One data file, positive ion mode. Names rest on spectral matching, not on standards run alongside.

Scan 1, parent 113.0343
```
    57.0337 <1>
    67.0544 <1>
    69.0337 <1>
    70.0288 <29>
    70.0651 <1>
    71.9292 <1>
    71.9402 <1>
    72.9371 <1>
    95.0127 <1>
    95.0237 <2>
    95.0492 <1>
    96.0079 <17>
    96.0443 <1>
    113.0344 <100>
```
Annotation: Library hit: Uracil; C4H4N2O2; [M+H]+; O=c1cc[nH]c(=O)[nH]1. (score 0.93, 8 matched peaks). RT 4.9 min.
Assigned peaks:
- 70.0288 C3H4NO+ loss of HNCO
- 95.0237 C4H3N2O+ loss of H2O
- 96.0079 C4H2NO2+ loss of NH3
- 113.0344 C4H5N2O2+ precursor

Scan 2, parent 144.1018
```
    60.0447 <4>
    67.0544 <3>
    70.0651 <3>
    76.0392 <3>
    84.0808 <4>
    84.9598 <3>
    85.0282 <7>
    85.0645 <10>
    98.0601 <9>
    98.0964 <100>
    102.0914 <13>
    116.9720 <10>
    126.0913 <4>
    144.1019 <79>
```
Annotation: Ion formula C7H14NO2+; adduct and structure open. RT 5.1 min.
Assigned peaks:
- 85.0282 C4H5O2+ loss of C3H9N
- 85.0645 C5H9O+ loss of C2H5NO
- 98.0601 C5H8NO+ loss of C2H6O
- 98.0964 C6H12N+ loss of CH2O2
- 102.0914 C5H12NO+ loss of C2H2O
- 144.1019 C7H14NO2+ precursor

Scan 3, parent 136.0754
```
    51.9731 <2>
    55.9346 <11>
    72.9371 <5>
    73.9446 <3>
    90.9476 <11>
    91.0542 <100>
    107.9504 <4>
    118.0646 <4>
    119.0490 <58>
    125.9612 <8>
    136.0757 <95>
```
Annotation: Ion formula C8H10NO+; adduct and structure open. May be an in-source fragment. RT 5.0 min.
Assigned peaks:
- 91.0542 C7H7+ loss of CH3NO
- 119.0490 C8H7O+ loss of NH3
- 136.0757 C8H10NO+ precursor

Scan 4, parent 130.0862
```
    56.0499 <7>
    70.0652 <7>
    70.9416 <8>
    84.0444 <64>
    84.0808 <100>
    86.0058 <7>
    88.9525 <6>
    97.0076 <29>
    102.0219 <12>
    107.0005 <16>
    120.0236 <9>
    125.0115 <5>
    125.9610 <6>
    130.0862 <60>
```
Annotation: Ion formula C6H12NO2+; adduct and structure open. Likely class: Carboxylic acids and derivatives. RT 5.0 min.
Assigned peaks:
- 56.0499 C3H6N+ loss of C3H6O2
- 70.0652 C4H8N+ loss of C2H4O2
- 84.0444 C4H6NO+ loss of C2H6O
- 84.0808 C5H10N+ loss of CH2O2
- 130.0862 C6H12NO2+ precursor

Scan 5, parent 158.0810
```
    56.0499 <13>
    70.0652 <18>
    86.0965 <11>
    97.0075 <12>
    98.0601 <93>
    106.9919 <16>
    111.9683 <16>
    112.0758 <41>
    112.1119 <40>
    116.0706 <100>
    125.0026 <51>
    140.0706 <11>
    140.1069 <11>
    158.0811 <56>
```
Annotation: Ion formula C7H12NO3+; adduct and structure open. RT 5.0 min.
Possible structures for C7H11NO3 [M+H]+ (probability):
- N-acetylproline, CC(=O)N1CCCC1C(=O)O: 0.08
- 1-acetylpyrrolidine-3-carboxylic acid, CC(=O)N1CCC(C(=O)O)C1: 0.05
- not listed: 0.87
Assigned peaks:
- 56.0499 C3H6N+
- 70.0652 C4H8N+ loss of C3H4O3
- 86.0965 C5H12N+ loss of C2O3
- 98.0601 C5H8NO+ loss of C2H4O2
- 112.0758 C6H10NO+ loss of CH2O2
- 116.0706 C5H10NO2+ loss of C2H2O
- 140.0706 C7H10NO2+ loss of H2O
- 158.0811 C7H12NO3+ precursor

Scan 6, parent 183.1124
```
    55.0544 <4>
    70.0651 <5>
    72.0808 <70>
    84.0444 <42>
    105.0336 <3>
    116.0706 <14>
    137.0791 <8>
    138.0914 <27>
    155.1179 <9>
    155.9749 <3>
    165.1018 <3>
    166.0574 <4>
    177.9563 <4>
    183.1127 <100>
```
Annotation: Ion formula C9H15N2O2+; adduct and structure open. RT 5.1 min.
Assigned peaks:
- 55.0544 C4H7+
- 70.0651 C4H8N+
- 72.0808 C4H10N+
- 84.0444 C4H6NO+ loss of C5H9NO
- 105.0336 C7H5O+ loss of C2H10N2O
- 116.0706 C5H10NO2+ loss of C4H5N
- 138.0914 C8H12NO+ loss of CH3NO
- 155.1179 C8H15N2O+ loss of CO
- 165.1018 C9H13N2O+ loss of H2O
- 183.1127 C9H15N2O2+ precursor

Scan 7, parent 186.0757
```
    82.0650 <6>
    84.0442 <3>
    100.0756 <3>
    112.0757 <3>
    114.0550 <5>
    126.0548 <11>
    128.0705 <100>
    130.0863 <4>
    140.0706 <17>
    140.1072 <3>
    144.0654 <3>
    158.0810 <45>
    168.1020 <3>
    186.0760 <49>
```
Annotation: Ion formula C8H12NO4+; adduct and structure open. RT 4.9 min.
Assigned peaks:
- 82.0650 C5H8N+
- 114.0550 C5H8NO2+ loss of C3H4O2
- 126.0548 C6H8NO2+ loss of C2H4O2
- 128.0705 C6H10NO2+ loss of C2H2O2
- 140.0706 C7H10NO2+ loss of CH2O2
- 158.0810 C7H12NO3+ loss of CO
- 186.0760 C8H12NO4+ precursor

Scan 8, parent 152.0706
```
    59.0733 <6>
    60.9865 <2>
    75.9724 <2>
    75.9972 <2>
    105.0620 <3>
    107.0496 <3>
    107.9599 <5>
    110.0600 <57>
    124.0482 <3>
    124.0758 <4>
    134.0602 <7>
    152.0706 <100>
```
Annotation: Ion formula C8H10NO2+; adduct and structure open. RT 5.0 min.
Assigned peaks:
- 107.0496 C7H7O+ loss of CH3NO
- 110.0600 C6H8NO+ loss of C2H2O
- 124.0758 C7H10NO+ loss of CO
- 134.0602 C8H8NO+ loss of H2O
- 152.0706 C8H10NO2+ precursor

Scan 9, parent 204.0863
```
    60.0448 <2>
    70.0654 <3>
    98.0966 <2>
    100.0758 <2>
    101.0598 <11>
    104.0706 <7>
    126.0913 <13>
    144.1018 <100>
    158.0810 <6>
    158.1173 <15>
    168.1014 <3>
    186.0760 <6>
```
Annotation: Ion formula C8H14NO5+; adduct and structure open. Likely class: Carboxylic acids and derivatives. RT 4.9 min.
Assigned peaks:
- 101.0598 C5H9O2+
- 104.0706 C4H10NO2+
- 126.0913 C7H12NO+ loss of CH2O4
- 158.0810 C7H12NO3+ loss of CH2O2
- 186.0760 C8H12NO4+ loss of H2O

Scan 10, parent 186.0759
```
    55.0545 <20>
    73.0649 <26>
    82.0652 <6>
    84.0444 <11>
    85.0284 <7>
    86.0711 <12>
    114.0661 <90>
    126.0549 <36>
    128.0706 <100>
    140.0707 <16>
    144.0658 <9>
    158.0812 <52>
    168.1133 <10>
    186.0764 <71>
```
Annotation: Ion formula C8H12NO4+; adduct and structure open. RT 5.0 min.
Assigned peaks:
- 55.0545 C4H7+
- 73.0649 C4H9O+
- 82.0652 C5H8N+
- 84.0444 C4H6NO+
- 85.0284 C4H5O2+
- 126.0549 C6H8NO2+ loss of C2H4O2
- 128.0706 C6H10NO2+ loss of C2H2O2
- 140.0707 C7H10NO2+ loss of CH2O2
- 144.0658 C6H10NO3+ loss of C2H2O
- 158.0812 C7H12NO3+ loss of CO
- 186.0764 C8H12NO4+ precursor

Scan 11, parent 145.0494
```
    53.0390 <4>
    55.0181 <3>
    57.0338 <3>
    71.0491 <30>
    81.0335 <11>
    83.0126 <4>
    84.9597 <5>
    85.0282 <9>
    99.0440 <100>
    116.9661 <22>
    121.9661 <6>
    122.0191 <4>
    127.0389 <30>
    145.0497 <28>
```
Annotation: Ion formula C6H9O4+; adduct and structure open. RT 4.8 min.
Assigned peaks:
- 71.0491 C4H7O+ loss of C2H2O3
- 81.0335 C5H5O+ loss of CH2O2 + H2O
- 83.0126 C4H3O2+ loss of C2H6O2
- 85.0282 C4H5O2+ loss of C2H4O2
- 99.0440 C5H7O2+ loss of CH2O2
- 127.0389 C6H7O3+ loss of H2O
- 145.0497 C6H9O4+ precursor

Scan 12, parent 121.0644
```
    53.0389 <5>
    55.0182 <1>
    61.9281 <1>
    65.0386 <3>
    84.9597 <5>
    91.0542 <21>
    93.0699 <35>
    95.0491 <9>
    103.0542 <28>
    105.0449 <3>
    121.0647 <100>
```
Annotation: Ion formula C8H9O+; adduct and structure open. RT 5.0 min.
Assigned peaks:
- 53.0389 C4H5+ loss of C4H4O
- 55.0182 C3H3O+ loss of C5H6
- 65.0386 C5H5+ loss of C3H4O
- 91.0542 C7H7+ loss of CH2O
- 93.0699 C7H9+ loss of CO
- 95.0491 C6H7O+ loss of C2H2
- 103.0542 C8H7+ loss of H2O
- 121.0647 C8H9O+ precursor

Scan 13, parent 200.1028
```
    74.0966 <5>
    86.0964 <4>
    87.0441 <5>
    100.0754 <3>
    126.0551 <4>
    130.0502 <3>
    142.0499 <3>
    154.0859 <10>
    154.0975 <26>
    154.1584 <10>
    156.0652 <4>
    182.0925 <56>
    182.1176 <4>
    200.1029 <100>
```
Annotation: Ion C8H14N3O3+, likely [M+H]+ of C8H13N3O3; structure open. RT 5.0 min.
Possible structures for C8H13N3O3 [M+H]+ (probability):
- 4-(2-imino-3-methyl-5-oxoimidazolidin-1-yl)butanoic acid, CN1CC(=O)N(CCCC(=O)O)C1=N: 0.19
- CN1CC(=O)NC1=NCCCC(=O)O (in silico): 0.03
- not listed: 0.78
Assigned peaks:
- 74.0966 C4H12N+
- 86.0964 C5H12N+
- 87.0441 C4H7O2+
- 100.0754 C5H10NO+
- 126.0551 C6H8NO2+ loss of C2H6N2O
- 130.0502 C5H8NO3+ loss of C3H6N2
- 142.0499 C6H8NO3+ loss of C2H6N2
- 154.0975 C7H12N3O+ loss of CH2O2
- 156.0652 C7H10NO3+ loss of CH4N2
- 182.0925 C8H12N3O2+ loss of H2O
- 200.1029 C8H14N3O3+ precursor

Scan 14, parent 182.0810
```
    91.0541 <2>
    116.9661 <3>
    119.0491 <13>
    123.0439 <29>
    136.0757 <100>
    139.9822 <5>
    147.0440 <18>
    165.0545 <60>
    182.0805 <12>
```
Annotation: C9H11NO3, seen as [M+H]+. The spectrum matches Tyrosine, NC(Cc1ccc(O)cc1)C(=O)O (MSI level 2). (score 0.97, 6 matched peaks). RT 4.9 min.
Assigned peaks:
- 91.0541 C7H7+ loss of C2H5NO3
- 119.0491 C8H7O+ loss of CH5NO2
- 123.0439 C7H7O2+ loss of C2H5NO
- 136.0757 C8H10NO+ loss of CH2O2
- 147.0440 C9H7O2+ loss of H2O + NH3
- 165.0545 C9H9O3+ loss of NH3
- 182.0805 C9H12NO3+ precursor

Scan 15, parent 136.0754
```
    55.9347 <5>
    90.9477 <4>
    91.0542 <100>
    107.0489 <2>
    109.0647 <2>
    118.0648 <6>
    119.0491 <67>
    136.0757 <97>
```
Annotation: Ion formula C8H10NO+; adduct and structure open. May be an in-source fragment. RT 4.9 min.
Assigned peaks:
- 91.0542 C7H7+ loss of CH3NO
- 118.0648 C8H8N+ loss of H2O
- 119.0491 C8H7O+ loss of NH3
- 136.0757 C8H10NO+ precursor

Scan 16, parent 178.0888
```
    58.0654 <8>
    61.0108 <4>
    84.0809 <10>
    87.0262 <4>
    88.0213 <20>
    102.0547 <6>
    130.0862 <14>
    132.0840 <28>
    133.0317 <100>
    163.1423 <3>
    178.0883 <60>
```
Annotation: Ion formula C7H16NO2S+; adduct and structure open. RT 4.9 min.
Assigned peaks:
- 58.0654 C3H8N+
- 84.0809 C5H10N+ loss of C2H6O2S
- 88.0213 C3H6NS+ loss of C4H10O2
- 102.0547 C4H8NO2+ loss of C3H8S
- 130.0862 C6H12NO2+ loss of CH4S
- 132.0840 C6H14NS+ loss of CH2O2
- 133.0317 C5H9O2S+ loss of C2H7N
- 178.0883 C7H16NO2S+ precursor

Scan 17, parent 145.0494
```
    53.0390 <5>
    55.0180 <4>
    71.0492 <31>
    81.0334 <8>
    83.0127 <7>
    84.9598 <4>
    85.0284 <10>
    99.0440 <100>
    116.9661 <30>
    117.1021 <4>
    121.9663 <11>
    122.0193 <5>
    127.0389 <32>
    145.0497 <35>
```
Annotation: Ion formula C6H9O4+; adduct and structure open. RT 5.1 min.
Assigned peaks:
- 53.0390 C4H5+ loss of C2H4O4
- 55.0180 C3H3O+ loss of C3H6O3
- 71.0492 C4H7O+ loss of C2H2O3
- 81.0334 C5H5O+ loss of CH2O2 + H2O
- 83.0127 C4H3O2+ loss of C2H6O2
- 85.0284 C4H5O2+ loss of C2H4O2
- 99.0440 C5H7O2+ loss of CH2O2
- 127.0389 C6H7O3+ loss of H2O
- 145.0497 C6H9O4+ precursor

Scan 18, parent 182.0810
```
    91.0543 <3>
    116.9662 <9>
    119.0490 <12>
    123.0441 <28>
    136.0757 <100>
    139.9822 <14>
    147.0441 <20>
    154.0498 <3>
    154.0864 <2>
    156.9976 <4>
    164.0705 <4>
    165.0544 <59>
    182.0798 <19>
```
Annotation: Tyrosine, C9H11NO3, [M+H]+, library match (level 2). SMILES NC(Cc1ccc(O)cc1)C(=O)O. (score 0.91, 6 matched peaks). RT 5.0 min.
Assigned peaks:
- 91.0543 C7H7+ loss of C2H5NO3
- 119.0490 C8H7O+ loss of CH5NO2
- 123.0441 C7H7O2+ loss of C2H5NO
- 136.0757 C8H10NO+ loss of CH2O2
- 147.0441 C9H7O2+ loss of H2O + NH3
- 165.0544 C9H9O3+ loss of NH3
- 182.0798 C9H12NO3+ precursor

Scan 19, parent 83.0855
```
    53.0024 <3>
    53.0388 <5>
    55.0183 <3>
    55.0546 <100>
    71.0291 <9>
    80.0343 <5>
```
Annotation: Ion formula C6H11+; adduct and structure open. RT 5.0 min.
Possible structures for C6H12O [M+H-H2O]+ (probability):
- 3-Hexen-1-ol, CCC=CCCO: 0.20
- 1-hexen-3-ol, C=CC(O)CCC: 0.08
- Cyclohexanol, OC1CCCCC1: 0.06
- not listed: 0.66
Assigned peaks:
- 53.0388 C4H5+ loss of C2H6
- 55.0546 C4H7+ loss of C2H4

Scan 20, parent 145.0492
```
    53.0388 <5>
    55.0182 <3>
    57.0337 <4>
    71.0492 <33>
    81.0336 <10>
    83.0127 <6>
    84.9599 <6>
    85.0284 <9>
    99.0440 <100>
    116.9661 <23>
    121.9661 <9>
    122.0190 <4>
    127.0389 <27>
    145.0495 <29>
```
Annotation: Ion formula C6H9O4+; adduct and structure open. RT 4.9 min.
Assigned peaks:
- 53.0388 C4H5+ loss of C2H4O4
- 57.0337 C3H5O+ loss of C3H4O3
- 71.0492 C4H7O+ loss of C2H2O3
- 81.0336 C5H5O+ loss of CH2O2 + H2O
- 83.0127 C4H3O2+ loss of C2H6O2
- 85.0284 C4H5O2+ loss of C2H4O2
- 99.0440 C5H7O2+ loss of CH2O2
- 127.0389 C6H7O3+ loss of H2O
- 145.0495 C6H9O4+ precursor

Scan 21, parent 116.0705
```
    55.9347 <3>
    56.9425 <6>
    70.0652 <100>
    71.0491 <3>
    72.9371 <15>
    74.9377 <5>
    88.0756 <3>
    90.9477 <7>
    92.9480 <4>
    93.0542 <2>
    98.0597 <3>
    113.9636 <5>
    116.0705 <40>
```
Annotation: Ion formula C5H10NO2+; adduct and structure open. RT 4.9 min.
Possible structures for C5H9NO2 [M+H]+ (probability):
- Proline, O=C(O)C1CCCN1: 0.41
- not listed: 0.59
Assigned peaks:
- 70.0652 C4H8N+ loss of CH2O2
- 116.0705 C5H10NO2+ precursor

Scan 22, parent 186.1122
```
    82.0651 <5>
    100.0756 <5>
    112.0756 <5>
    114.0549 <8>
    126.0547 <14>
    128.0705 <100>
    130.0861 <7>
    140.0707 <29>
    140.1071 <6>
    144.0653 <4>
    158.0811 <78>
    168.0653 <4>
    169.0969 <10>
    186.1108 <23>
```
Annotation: Ion formula C9H16NO3+; adduct and structure open. RT 4.8 min.
Assigned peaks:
- 82.0651 C5H8N+
- 100.0756 C5H10NO+ loss of C4H6O2
- 112.0756 C6H10NO+ loss of C3H6O2
- 114.0549 C5H8NO2+ loss of C4H8O
- 126.0547 C6H8NO2+ loss of C3H8O
- 128.0705 C6H10NO2+ loss of C3H6O
- 130.0861 C6H12NO2+ loss of C3H4O
- 140.0707 C7H10NO2+ loss of C2H6O
- 140.1071 C8H14NO+ loss of CH2O2
- 144.0653 C6H10NO3+ loss of C3H6
- 158.0811 C7H12NO3+ loss of C2H4
- 186.1108 C9H16NO3+ precursor

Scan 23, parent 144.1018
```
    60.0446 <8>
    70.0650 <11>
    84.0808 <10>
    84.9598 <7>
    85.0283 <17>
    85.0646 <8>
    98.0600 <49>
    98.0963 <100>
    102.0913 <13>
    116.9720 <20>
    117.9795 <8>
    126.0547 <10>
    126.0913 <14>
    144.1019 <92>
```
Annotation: Ion formula C7H14NO2+; adduct and structure open. RT 5.0 min.
Assigned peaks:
- 60.0446 C2H6NO+ loss of C5H8O
- 70.0650 C4H8N+ loss of C3H6O2
- 84.0808 C5H10N+ loss of C2H4O2
- 85.0283 C4H5O2+ loss of C3H9N
- 85.0646 C5H9O+ loss of C2H5NO
- 98.0600 C5H8NO+ loss of C2H6O
- 98.0963 C6H12N+ loss of CH2O2
- 102.0913 C5H12NO+ loss of C2H2O
- 126.0913 C7H12NO+ loss of H2O
- 144.1019 C7H14NO2+ precursor

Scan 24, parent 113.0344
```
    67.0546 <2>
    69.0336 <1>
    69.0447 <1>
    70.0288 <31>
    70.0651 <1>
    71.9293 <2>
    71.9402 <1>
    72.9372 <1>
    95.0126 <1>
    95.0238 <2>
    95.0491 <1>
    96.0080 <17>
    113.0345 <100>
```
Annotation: Uracil, C4H4N2O2, [M+H]+, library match (level 2). SMILES O=c1cc[nH]c(=O)[nH]1. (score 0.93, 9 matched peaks). RT 5.1 min.
Assigned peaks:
- 69.0447 C3H5N2+ loss of CO2
- 70.0288 C3H4NO+ loss of HNCO
- 95.0238 C4H3N2O+ loss of H2O
- 96.0080 C4H2NO2+ loss of NH3
- 113.0345 C4H5N2O2+ precursor

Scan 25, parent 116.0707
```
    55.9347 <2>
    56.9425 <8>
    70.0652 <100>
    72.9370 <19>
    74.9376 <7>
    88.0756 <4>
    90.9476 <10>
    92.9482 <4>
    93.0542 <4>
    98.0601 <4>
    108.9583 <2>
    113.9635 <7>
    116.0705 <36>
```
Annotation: Ion formula C5H10NO2+; adduct and structure open. RT 5.0 min.
Possible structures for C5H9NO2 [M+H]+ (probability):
- Proline, O=C(O)C1CCCN1: 0.41
- not listed: 0.59
Assigned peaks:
- 70.0652 C4H8N+ loss of CH2O2
- 116.0705 C5H10NO2+ precursor

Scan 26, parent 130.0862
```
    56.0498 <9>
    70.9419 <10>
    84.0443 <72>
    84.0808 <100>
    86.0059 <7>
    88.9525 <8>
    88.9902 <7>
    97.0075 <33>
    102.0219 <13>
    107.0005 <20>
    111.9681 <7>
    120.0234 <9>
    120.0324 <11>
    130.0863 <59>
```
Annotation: Ion formula C6H12NO2+; adduct and structure open. RT 5.1 min.
Assigned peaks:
- 56.0498 C3H6N+ loss of C3H6O2
- 84.0443 C4H6NO+ loss of C2H6O
- 84.0808 C5H10N+ loss of CH2O2
- 130.0863 C6H12NO2+ precursor

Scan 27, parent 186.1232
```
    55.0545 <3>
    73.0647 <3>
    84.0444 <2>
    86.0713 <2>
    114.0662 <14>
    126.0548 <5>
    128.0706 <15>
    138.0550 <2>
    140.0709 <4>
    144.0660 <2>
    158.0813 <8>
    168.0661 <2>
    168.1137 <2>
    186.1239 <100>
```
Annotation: Ion formula C8H16N3O2+; adduct and structure open. RT 5.0 min.
Assigned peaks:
- 55.0545 C4H7+
- 73.0647 C4H9O+
- 84.0444 C4H6NO+
- 86.0713 C3H8N3+
- 114.0662 C4H8N3O+ loss of C4H8O
- 126.0548 C6H8NO2+ loss of C2H8N2
- 128.0706 C6H10NO2+ loss of C2H6N2
- 140.0709 C7H10NO2+ loss of CH6N2
- 168.1137 C8H14N3O+ loss of H2O
- 186.1239 C8H16N3O2+ precursor

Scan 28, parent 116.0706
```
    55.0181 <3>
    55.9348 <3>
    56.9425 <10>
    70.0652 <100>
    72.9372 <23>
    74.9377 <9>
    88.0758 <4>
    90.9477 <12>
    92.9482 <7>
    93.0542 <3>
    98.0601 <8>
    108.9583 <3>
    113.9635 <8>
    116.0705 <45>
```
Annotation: Ion formula C5H10NO2+; adduct and structure open. RT 5.1 min.
Possible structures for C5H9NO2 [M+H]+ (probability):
- Proline, O=C(O)C1CCCN1: 0.41
- not listed: 0.59
Assigned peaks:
- 70.0652 C4H8N+ loss of CH2O2
- 98.0601 C5H8NO+ loss of H2O
- 116.0705 C5H10NO2+ precursor

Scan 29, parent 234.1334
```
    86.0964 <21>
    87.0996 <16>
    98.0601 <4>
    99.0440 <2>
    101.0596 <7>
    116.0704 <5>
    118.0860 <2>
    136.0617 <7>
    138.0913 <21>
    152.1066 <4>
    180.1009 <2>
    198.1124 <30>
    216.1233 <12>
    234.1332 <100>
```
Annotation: Ion C10H20NO5+, likely [M+H]+ of C10H19NO5; structure open. RT 4.8 min.
Assigned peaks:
- 86.0964 C5H12N+
- 98.0601 C5H8NO+
- 99.0440 C5H7O2+
- 101.0596 C5H9O2+
- 116.0704 C5H10NO2+
- 118.0860 C5H12NO2+
- 138.0913 C8H12NO+ loss of C2H8O4
- 152.1066 C9H14NO+ loss of CH6O4
- 180.1009 C10H14NO2+ loss of 3 H2O
- 198.1124 C10H16NO3+ loss of 2 H2O
- 216.1233 C10H18NO4+ loss of H2O
- 234.1332 C10H20NO5+ precursor

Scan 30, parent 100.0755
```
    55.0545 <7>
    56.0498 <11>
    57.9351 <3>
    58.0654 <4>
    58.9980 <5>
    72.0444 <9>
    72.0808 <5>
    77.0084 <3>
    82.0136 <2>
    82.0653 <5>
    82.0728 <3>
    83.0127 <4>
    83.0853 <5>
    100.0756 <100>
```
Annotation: Ion formula C5H10NO+; adduct and structure open. RT 4.9 min.
Assigned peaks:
- 55.0545 C4H7+ loss of CH3NO
- 56.0498 C3H6N+ loss of C2H4O
- 58.0654 C3H8N+ loss of C2H2O
- 72.0444 C3H6NO+ loss of C2H4
- 72.0808 C4H10N+ loss of CO
- 82.0653 C5H8N+ loss of H2O
- 100.0756 C5H10NO+ precursor

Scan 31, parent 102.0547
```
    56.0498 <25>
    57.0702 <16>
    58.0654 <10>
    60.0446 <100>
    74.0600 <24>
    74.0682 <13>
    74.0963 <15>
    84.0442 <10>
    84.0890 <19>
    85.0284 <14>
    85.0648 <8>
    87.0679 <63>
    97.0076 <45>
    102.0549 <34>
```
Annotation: Ion formula C4H8NO2+; adduct and structure open. RT 5.1 min.
Assigned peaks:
- 56.0498 C3H6N+ loss of CH2O2
- 58.0654 C3H8N+ loss of CO2
- 60.0446 C2H6NO+ loss of C2H2O
- 74.0600 C3H8NO+ loss of CO
- 84.0442 C4H6NO+ loss of H2O
- 85.0284 C4H5O2+ loss of NH3
- 102.0549 C4H8NO2+ precursor

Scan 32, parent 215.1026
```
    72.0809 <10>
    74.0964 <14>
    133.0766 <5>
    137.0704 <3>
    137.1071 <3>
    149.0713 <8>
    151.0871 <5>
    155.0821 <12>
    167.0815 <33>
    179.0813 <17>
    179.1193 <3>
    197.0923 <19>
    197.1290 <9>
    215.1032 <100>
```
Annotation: Ion C9H15N2O4+, likely [M+H]+ of C9H14N2O4; structure open. RT 5.1 min.
Assigned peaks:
- 72.0809 C4H10N+
- 74.0964 C4H12N+
- 133.0766 C8H9N2+ loss of CH6O4
- 137.0704 C7H9N2O+ loss of C2H6O3
- 137.1071 C8H13N2+ loss of CH2O4
- 149.0713 C8H9N2O+ loss of CH6O3
- 151.0871 C8H11N2O+ loss of CH2O2 + H2O
- 155.0821 C7H11N2O2+ loss of C2H4O2
- 167.0815 C8H11N2O2+ loss of CH4O2
- 179.0813 C9H11N2O2+ loss of 2 H2O
- 197.0923 C9H13N2O3+ loss of H2O
- 215.1032 C9H15N2O4+ precursor

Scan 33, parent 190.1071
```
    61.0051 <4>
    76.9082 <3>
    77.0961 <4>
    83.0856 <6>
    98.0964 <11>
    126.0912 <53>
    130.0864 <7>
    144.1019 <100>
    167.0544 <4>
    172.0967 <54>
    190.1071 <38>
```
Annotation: Ion formula C8H16NO4+; adduct and structure open. RT 5.0 min.
Assigned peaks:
- 83.0856 C6H11+
- 98.0964 C6H12N+ loss of C2H4O4
- 126.0912 C7H12NO+ loss of CH2O2 + H2O
- 130.0864 C6H12NO2+ loss of C2H4O2
- 144.1019 C7H14NO2+ loss of CH2O2
- 172.0967 C8H14NO3+ loss of H2O
- 190.1071 C8H16NO4+ precursor

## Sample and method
Species: Homo sapiens
Sample metadata: material: stool; extract: wet; method: LC-MS/MS positive, data-dependent MS2 setting IE1; treatment: vegan diet
Data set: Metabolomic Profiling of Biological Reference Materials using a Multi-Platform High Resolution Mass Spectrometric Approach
